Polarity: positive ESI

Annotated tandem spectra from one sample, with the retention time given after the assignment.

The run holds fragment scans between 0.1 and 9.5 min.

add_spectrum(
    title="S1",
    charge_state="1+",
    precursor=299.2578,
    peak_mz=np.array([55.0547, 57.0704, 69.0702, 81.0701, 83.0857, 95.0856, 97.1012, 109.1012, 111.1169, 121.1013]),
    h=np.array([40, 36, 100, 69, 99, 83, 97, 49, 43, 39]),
    ann=["C4H7+", "C4H9+", "C5H9+", "C6H9+", "C6H11+", "C7H11+", "C7H13+", "C8H13+", "C8H15+", "C9H13+"]
)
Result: Ion formula C18H35O3+; adduct and structure open. RT = 6.4 min

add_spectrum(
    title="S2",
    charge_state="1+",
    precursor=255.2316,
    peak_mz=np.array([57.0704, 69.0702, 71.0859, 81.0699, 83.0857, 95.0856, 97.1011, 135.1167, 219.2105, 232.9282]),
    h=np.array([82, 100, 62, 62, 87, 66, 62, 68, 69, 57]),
    ann=["C4H9+", "C5H9+", "C5H11+", "C6H9+", "C6H11+", "C7H11+", "C7H13+", "C10H15+", "C16H27+", ""]
)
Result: Ion formula C16H31O2+; adduct and structure open. Class: Fatty Acyls. RT = 6.1 min

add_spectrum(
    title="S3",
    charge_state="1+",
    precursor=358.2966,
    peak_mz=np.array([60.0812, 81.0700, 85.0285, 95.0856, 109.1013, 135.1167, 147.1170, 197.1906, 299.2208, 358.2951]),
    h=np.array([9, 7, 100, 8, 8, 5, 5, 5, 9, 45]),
    ann=["C3H10N+", "C6H9+", "C4H5O2+", "C7H11+", "C8H13+", "C10H15+", "C11H15+", "C13H25O+", "C17H31O4+", "precursor"]
)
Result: [M+H]+ of CAR 13:0, C20H39NO4 (rule-based lipid annotation). Branching and the place of the chain on the backbone are not determined. RT = 5.6 min

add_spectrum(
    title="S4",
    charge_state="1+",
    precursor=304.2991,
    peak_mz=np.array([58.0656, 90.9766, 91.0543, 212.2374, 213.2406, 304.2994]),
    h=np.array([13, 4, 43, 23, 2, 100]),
    ann=["C3H8N+", "", "C7H7+", "C14H30N+", "", "precursor"]
)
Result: [M]+ of C21H38N: Benzododecinium, CCCCCCCCCCCC[N+](C)(C)Cc1ccccc1, or an isomer much like it. Class: Benzene and substituted derivatives. RT = 6.2 min.
Possible structures for C21H38N [M]+ (probability): Benzododecinium, CCCCCCCCCCCC[N+](C)(C)Cc1ccccc1, p=0.96 | none of these, p=0.04

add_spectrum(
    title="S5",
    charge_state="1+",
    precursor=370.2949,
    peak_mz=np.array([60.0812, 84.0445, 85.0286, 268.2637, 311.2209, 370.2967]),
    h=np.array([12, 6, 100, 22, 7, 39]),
    ann=["C3H10N+", "C4H6NO+", "C4H5O2+", "C17H34NO+", "C18H31O4+", "precursor"]
)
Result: acylcarnitine; CAR 14:1; C21H39NO4; [M+H]+. RT = 5.6 min

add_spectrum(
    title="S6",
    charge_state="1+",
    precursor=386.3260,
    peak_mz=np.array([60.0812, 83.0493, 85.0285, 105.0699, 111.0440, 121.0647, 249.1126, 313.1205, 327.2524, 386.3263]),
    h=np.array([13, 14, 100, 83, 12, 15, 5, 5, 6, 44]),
    ann=["C3H10N+", "C5H7O+", "C4H5O2+", "C8H9+", "C6H7O2+", "C8H9O+", "", "", "C19H35O4+", "precursor"]
)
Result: Fragments are those of a acylcarnitine. Mass fits CAR 15:0, C22H43NO4, as [M+H]+. Branching and the place of the chain on the backbone are not determined. RT = 6.1 min

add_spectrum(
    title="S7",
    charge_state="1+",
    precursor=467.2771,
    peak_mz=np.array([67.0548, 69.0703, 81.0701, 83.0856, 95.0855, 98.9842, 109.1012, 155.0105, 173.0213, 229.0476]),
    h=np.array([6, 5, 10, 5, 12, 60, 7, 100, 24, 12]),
    ann=["C5H7+", "C5H9+", "C6H9+", "C6H11+", "C7H11+", "H4O4P+", "C8H13+", "C3H8O5P+", "C3H10O6P+", "C6H14O7P+"]
)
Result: Ion formula C22H44O8P+; adduct and structure open. Class: Glycerophospholipids. RT = 6.1 min

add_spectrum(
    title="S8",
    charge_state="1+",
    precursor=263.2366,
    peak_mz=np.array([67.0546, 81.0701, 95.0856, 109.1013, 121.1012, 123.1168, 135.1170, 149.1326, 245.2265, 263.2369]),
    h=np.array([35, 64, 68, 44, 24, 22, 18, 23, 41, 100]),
    ann=["C5H7+", "C6H9+", "C7H11+", "C8H13+", "C9H13+", "C9H15+", "C10H15+", "C11H17+", "C18H29+", "precursor"]
)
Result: Ion formula C18H31O+; adduct and structure open. Class: Fatty Acyls. RT = 6.4 min

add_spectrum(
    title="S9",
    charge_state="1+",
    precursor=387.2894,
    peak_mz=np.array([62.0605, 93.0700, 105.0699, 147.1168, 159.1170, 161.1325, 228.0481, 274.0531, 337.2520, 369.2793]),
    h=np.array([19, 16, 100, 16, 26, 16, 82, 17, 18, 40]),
    ann=["", "C7H9+", "C8H9+", "C11H15+", "C12H15+", "C12H17+", "", "", "C24H33O+", "C25H37O2+"]
)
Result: Ion formula C25H39O3+; adduct and structure open. Class: Steroids and steroid derivatives. RT = 5.5 min.
Possible structures (probability): COC(=O)CCC(C)C1CCC2C3=CCC4CC(=O)CCC4(C)C3CCC21C as [M+H]+, p=0.24 | COC(=O)CCC(C)C1CCC2C3C(O)CC4(O)CC(O)CCC4(C)C3CCC12C as [M+H-2H2O]+, p=0.09 | COC(=O)CCC(C)C1CCC2C3C(O)C(O)C4CC(O)CCC4(C)C3CCC12C as [M+H-2H2O]+, p=0.08 | COC(=O)CCC(C)C1CCC2C3CC(=O)C4CC=CCC4(C)C3CCC12C as [M+H]+, p=0.07 | none of these, p=0.52

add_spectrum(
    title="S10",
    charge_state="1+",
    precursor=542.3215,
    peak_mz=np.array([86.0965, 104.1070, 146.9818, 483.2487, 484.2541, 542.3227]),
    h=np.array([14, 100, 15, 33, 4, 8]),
    ann=["C5H12N+", "C5H14NO+", "C2H5NaO4P+", "C23H41NaO7P+", "", "precursor"]
)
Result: Likely formula C26H50NO7P ([M+Na]+, ion C26H50NNaO7P+). Class: Glycerophospholipids. RT = 6.0 min

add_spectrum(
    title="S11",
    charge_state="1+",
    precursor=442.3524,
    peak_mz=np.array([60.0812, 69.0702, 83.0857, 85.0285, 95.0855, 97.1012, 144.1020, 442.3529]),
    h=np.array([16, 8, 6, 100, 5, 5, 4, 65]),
    ann=["C3H10N+", "C5H9+", "C6H11+", "C4H5O2+", "C7H11+", "C7H13+", "C7H14NO2+", "precursor"]
)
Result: Fragments are those of a acylcarnitine. Mass fits CAR 18:1;O, C25H47NO5, as [M+H]+. RT = 5.3 min

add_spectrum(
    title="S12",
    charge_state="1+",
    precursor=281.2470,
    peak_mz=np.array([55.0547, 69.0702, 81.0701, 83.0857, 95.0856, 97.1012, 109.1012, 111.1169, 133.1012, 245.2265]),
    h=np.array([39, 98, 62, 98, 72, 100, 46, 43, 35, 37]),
    ann=["C4H7+", "C5H9+", "C6H9+", "C6H11+", "C7H11+", "C7H13+", "C8H13+", "C8H15+", "C10H13+", "C18H29+"]
)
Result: Ion formula C18H33O2+; adduct and structure open. Class: Fatty Acyls. RT = 6.4 min

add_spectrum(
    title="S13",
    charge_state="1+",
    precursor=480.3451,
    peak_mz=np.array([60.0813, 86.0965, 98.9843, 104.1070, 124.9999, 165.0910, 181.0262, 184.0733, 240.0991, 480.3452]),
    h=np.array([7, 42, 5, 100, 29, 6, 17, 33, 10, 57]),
    ann=["C3H10N+", "C5H12N+", "H4O4P+", "C5H14NO+", "C2H6O4P+", "C10H13O2+", "C5H10O5P+", "C5H15NO4P+", "C8H19NO5P+", "precursor"]
)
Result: Ion formula C24H51NO6P+; adduct and structure open. Class: Glycerophospholipids. RT = 6.4 min

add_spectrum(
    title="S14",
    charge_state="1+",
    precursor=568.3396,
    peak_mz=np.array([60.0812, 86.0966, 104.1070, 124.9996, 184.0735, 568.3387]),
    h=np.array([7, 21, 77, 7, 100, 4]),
    ann=["C3H10N+", "C5H12N+", "C5H14NO+", "C2H6O4P+", "C5H15NO4P+", "precursor"]
)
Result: Fragments are those of a lysophosphatidylcholine. Mass fits LPC 22:6, C30H50NO7P, as [M+H]+. RT = 6.0 min

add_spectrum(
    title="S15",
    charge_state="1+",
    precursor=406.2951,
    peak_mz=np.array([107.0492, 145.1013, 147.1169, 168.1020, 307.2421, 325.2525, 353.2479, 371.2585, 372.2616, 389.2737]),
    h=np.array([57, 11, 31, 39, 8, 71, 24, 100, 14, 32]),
    ann=["C7H7O+", "C11H13+", "C11H15+", "C9H14NO2+", "C23H31+", "C23H33O+", "C24H33O2+", "C24H35O3+", "", ""]
)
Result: Ion formula C24H40NO4+; adduct and structure open. Class: Steroids and steroid derivatives. RT = 5.5 min

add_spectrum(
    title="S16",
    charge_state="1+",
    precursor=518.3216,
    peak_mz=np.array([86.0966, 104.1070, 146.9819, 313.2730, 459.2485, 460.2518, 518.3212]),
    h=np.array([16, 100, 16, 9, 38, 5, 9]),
    ann=["C5H12N+", "C5H14NO+", "C2H5NaO4P+", "C19H37O3+", "C21H41NaO7P+", "", "precursor"]
)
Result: Lipid LPC 16:0 (C24H50NO7P, [M+Na]+), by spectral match. Compound class: lysophosphatidylcholine. RT = 6.2 min

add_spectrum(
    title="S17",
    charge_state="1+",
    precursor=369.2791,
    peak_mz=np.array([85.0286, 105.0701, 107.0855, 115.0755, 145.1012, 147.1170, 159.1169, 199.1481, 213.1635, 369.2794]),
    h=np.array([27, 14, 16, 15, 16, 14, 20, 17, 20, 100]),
    ann=["C4H5O2+", "C8H9+", "C8H11+", "C6H11O2+", "C11H13+", "C11H15+", "C12H15+", "C15H19+", "C16H21+", "precursor"]
)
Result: Ion formula C25H37O2+; adduct and structure open. Class: Steroids and steroid derivatives. RT = 5.7 min

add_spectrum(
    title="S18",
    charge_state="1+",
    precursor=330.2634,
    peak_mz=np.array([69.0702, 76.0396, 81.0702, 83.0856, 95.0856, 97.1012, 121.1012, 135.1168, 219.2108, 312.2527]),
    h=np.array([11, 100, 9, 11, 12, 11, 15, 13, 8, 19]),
    ann=["C5H9+", "C2H6NO2+", "C6H9+", "C6H11+", "C7H11+", "C7H13+", "C9H13+", "C10H15+", "C16H27+", "C18H34NO3+"]
)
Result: C18H35NO4, seen as [M+H]+. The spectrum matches 3-hydroxyhexadecanoyl glycine, C(=O)(O)CNC(=O)CC(O)CCCCCCCCCCCCC (MSI level 2). Chain, branch and double-bond positions are not determined. Compound class: Organic acids and derivatives > Carboxylic acids and derivatives. RT = 6.5 min

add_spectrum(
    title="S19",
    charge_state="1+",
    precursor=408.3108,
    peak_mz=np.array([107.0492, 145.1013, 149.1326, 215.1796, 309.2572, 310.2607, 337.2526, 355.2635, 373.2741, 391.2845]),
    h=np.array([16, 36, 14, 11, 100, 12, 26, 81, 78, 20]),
    ann=["", "C11H13+", "C11H17+", "C16H23+", "C23H33+", "", "C24H33O+", "C24H35O2+", "C24H37O3+", "C24H39O4+"]
)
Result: C24H38O4, [M+NH4]+: 12-Ketolithocholic acid or an isomer (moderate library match). C(C)(CCC(=O)O)C1CCC2C3CCC4CC(O)CCC4(C)C3CC(=O)C12C. Compound class: Steroids and steroid derivatives. RT = 5.4 min

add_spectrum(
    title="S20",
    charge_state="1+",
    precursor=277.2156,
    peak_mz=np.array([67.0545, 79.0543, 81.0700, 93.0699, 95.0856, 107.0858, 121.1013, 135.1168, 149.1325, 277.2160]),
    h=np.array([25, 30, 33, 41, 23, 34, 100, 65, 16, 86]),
    ann=["C5H7+", "C6H7+", "C6H9+", "C7H9+", "C7H11+", "C8H11+", "C9H13+", "C10H15+", "C11H17+", "precursor"]
)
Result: Ion formula C18H29O2+; adduct and structure open. Class: Fatty Acyls. RT = 6.2 min

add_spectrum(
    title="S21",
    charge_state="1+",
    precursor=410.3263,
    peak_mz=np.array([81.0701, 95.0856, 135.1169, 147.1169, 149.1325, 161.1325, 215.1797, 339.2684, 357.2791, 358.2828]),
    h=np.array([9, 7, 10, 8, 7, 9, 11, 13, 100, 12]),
    ann=["C6H9+", "C7H11+", "C10H15+", "C11H15+", "C11H17+", "C12H17+", "C16H23+", "C24H35O+", "C24H37O2+", ""]
)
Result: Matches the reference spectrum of Deoxycholic acid. Formula C24H40O4, ion [M+NH4]+, structure C(CC(C)C1CCC2C3CCC4CC(O)CCC4(C)C3CC(O)C12C)C(=O)O. The spectrum does not separate it from ChenoDeoxyCholic acid (CC(CCC(=O)O)C1CCC2C3C(O)CC4CC(O)CCC4(C)C3CCC12C). Belongs to Lipids and lipid-like molecules / Steroids and steroid derivatives. RT = 5.7 min

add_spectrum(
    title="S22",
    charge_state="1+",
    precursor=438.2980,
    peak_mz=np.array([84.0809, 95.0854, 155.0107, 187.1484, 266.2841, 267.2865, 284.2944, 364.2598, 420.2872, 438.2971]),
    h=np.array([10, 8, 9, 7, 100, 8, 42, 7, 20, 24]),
    ann=["C5H10N+", "C7H11+", "C3H8O5P+", "", "C18H36N+", "", "C18H38NO+", "C18H39NO4P+", "C21H43NO5P+", "precursor"]
)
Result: Level 3: C21H44NO6P | [M+H]+ | LPE O-16:1 or isomer. (ether lysophosphatidylethanolamine). RT = 6.4 min

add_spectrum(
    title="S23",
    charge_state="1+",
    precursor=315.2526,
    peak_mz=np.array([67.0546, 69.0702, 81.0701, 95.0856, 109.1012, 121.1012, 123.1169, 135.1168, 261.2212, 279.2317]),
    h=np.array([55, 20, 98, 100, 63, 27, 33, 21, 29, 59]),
    ann=["C5H7+", "C5H9+", "C6H9+", "C7H11+", "C8H13+", "C9H13+", "C9H15+", "C10H15+", "C18H29O+", "C18H31O2+"]
)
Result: Likely formula C18H34O4 ([M+H]+, ion C18H35O4+). RT = 5.3 min.
Possible structures for C18H34O4 [M+H]+ (probability): 18-hydroxy-(9,10)-epoxy-octadecanoate, O=C(O)CCCCCCCC1OC1CCCCCCCCO, p=0.10 | none of these, p=0.90

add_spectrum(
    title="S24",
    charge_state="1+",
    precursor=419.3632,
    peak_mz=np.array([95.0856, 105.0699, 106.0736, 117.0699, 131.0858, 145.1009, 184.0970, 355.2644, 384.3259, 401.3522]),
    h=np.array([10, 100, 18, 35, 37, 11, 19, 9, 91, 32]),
    ann=["C7H11+", "C8H9+", "", "C9H9+", "C10H11+", "C11H13+", "", "", "C26H42NO+", "C26H45N2O+"]
)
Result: Likely formula C26H46N2O2 ([M+H]+, ion C26H47N2O2+). RT = 5.5 min

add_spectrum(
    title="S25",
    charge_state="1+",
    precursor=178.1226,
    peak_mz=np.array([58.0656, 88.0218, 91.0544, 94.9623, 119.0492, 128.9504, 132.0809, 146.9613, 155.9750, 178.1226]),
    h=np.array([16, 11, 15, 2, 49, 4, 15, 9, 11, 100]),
    ann=["C3H8N+", "", "C7H7+", "", "C8H7O+", "", "C9H10N+", "", "", "precursor"]
)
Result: Ion formula C11H16NO+; adduct and structure open. RT = 6.2 min.
Possible structures for C11H16NO [M]+ (probability): (3-formylphenyl)methyl-trimethylazanium, C[N+](C)(C)Cc1cccc(C=O)c1, p=0.34 | (2-formylphenyl)methyl-trimethylazanium, C[N+](C)(C)Cc1ccccc1C=O, p=0.27 | trimethyl(phenacyl)azanium, C[N+](C)(C)CC(=O)c1ccccc1, p=0.16 | (4-formylphenyl)methyl-trimethylazanium, C[N+](C)(C)Cc1ccc(C=O)cc1, p=0.04 | none of these, p=0.19

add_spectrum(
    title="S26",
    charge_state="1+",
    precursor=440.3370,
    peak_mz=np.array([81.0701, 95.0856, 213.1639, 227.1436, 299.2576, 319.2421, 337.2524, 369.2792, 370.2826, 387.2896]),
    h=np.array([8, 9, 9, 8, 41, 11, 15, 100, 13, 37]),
    ann=["C6H9+", "C7H11+", "C16H21+", "C16H19O+", "C18H35O3+", "", "C24H33O+", "C25H37O2+", "", "C25H39O3+"]
)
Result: [M+NH4]+ of C25H42O5: Cholic Acid, Methyl Ester, COC(=O)CCC(C)C1CCC2C3C(O)CC4CC(O)CCC4(C)C3CC(O)C12C, or an isomer much like it. Class: Steroids and steroid derivatives. RT = 5.7 min.
Possible structures for C25H42O5 [M+NH4]+ (probability): Cholic Acid, Methyl Ester, COC(=O)CCC(C)C1CCC2C3C(O)CC4CC(O)CCC4(C)C3CC(O)C12C, p=0.27 | CC(CC(C)C1CCC2C3C(O)CC4CC(O)CCC4(C)C3CC(O)C12C)C(=O)O, p=0.06 | COC(=O)CCC(C)C1CC(O)C2C3C(O)CC4CC(O)CCC4(C)C3CCC12C, p=0.03 | none of these, p=0.64

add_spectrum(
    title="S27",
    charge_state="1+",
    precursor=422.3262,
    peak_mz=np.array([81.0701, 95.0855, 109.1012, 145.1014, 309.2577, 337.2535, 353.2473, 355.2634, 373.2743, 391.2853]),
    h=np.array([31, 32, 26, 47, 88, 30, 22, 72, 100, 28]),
    ann=["C6H9+", "C7H11+", "C8H13+", "C11H13+", "C23H33+", "C24H33O+", "", "C24H35O2+", "C24H37O3+", "C24H39O4+"]
)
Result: Ion formula C25H44NO4+; adduct and structure open. Class: Steroids and steroid derivatives. RT = 5.4 min

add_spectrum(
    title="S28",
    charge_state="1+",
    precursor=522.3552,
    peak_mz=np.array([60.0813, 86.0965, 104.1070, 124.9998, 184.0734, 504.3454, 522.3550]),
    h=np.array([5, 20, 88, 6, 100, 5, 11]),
    ann=["C3H10N+", "C5H12N+", "C5H14NO+", "C2H6O4P+", "C5H15NO4P+", "C26H51NO6P+", "precursor"]
)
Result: Fragments are those of a lysophosphatidylcholine. Mass fits LPC 18:1, C26H52NO7P, as [M+H]+. Double-bond position and branching are not determined. RT = 6.4 min

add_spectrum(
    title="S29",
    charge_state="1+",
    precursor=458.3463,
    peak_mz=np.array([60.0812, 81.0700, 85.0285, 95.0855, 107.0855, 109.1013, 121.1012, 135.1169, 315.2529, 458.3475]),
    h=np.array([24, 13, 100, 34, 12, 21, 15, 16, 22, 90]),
    ann=["C3H10N+", "C6H9+", "C4H5O2+", "C7H11+", "C8H11+", "C8H13+", "C9H13+", "C10H15+", "C18H35O4+", "precursor"]
)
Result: acylcarnitine; CAR 18:1;O2; C25H47NO6; [M+H]+. The places of the oxygens and of any double bond are not determined. RT = 5.4 min

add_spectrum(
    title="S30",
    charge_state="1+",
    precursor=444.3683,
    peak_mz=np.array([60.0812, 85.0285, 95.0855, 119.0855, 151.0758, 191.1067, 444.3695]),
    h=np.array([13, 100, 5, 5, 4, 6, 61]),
    ann=["C3H10N+", "C4H5O2+", "C7H11+", "C9H11+", "C9H11O2+", "C12H15O2+", "precursor"]
)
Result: Fragments are those of a acylcarnitine. Mass fits CAR 18:0;O, C25H49NO5, as [M+H]+. Only the carbons, unsaturation and extra oxygens of the chain are known. RT = 5.6 min

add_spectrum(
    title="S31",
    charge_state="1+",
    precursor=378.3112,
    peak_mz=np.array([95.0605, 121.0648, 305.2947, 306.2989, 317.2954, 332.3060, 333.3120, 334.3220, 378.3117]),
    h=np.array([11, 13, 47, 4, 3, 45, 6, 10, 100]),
    ann=["C5H7N2+", "C8H9O+", "C20H37N2+", "", "C21H37N2+", "C21H38N3+", "", "C21H40N3+", "precursor"]
)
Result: Likely formula C22H39N3O2 ([M+H]+, ion C22H40N3O2+). Class: Carboxylic acids and derivatives. RT = 5.3 min.
Possible structures for C22H39N3O2 [M+H]+ (probability): CCCCCCCCCCCCCCCC1NC(C(=O)O)Cc2[nH]cnc21 (in silico), p=0.19 | none of these, p=0.81

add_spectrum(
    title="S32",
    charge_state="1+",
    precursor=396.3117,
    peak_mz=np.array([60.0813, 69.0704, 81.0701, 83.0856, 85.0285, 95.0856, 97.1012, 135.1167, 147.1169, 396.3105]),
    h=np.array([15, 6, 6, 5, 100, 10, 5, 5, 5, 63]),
    ann=["C3H10N+", "C5H9+", "C6H9+", "C6H11+", "C4H5O2+", "C7H11+", "C7H13+", "C10H15+", "C11H15+", "precursor"]
)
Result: Ion formula C23H42NO4+; adduct and structure open. Class: Fatty Acyls. RT = 5.9 min

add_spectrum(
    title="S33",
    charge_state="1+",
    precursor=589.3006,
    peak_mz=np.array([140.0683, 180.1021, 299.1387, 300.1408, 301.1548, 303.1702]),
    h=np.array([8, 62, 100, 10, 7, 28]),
    ann=["", "C10H14NO2+", "C17H19N2O3+", "", "C17H21N2O3+", "C17H23N2O3+"]
)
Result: Likely formula C33H40N4O6 ([M+H]+, ion C33H41N4O6+). Class: Tetrapyrroles and derivatives. RT = 6.5 min

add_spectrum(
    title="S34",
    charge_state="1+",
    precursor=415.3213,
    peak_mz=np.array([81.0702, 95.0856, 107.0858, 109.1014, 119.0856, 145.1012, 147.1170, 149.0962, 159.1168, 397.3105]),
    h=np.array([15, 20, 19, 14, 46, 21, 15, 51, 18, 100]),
    ann=["C6H9+", "C7H11+", "C8H11+", "C8H13+", "C9H11+", "C11H13+", "C11H15+", "C10H13O+", "C12H15+", "C27H41O2+"]
)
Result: Ion formula C27H43O3+; adduct and structure open. Class: Steroids and steroid derivatives. RT = 5.9 min

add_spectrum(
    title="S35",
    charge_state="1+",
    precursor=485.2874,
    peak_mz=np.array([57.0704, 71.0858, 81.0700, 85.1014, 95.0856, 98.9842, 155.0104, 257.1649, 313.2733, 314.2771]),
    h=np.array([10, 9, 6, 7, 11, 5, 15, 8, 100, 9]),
    ann=["", "", "", "", "", "", "C3H8O5P+", "", "C19H37O3+", ""]
)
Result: [M+H]+ of C22H45O9P. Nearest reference: LPG 16:0; the fit is partial. Belongs to lysophosphatidylglycerol. RT = 6.4 min
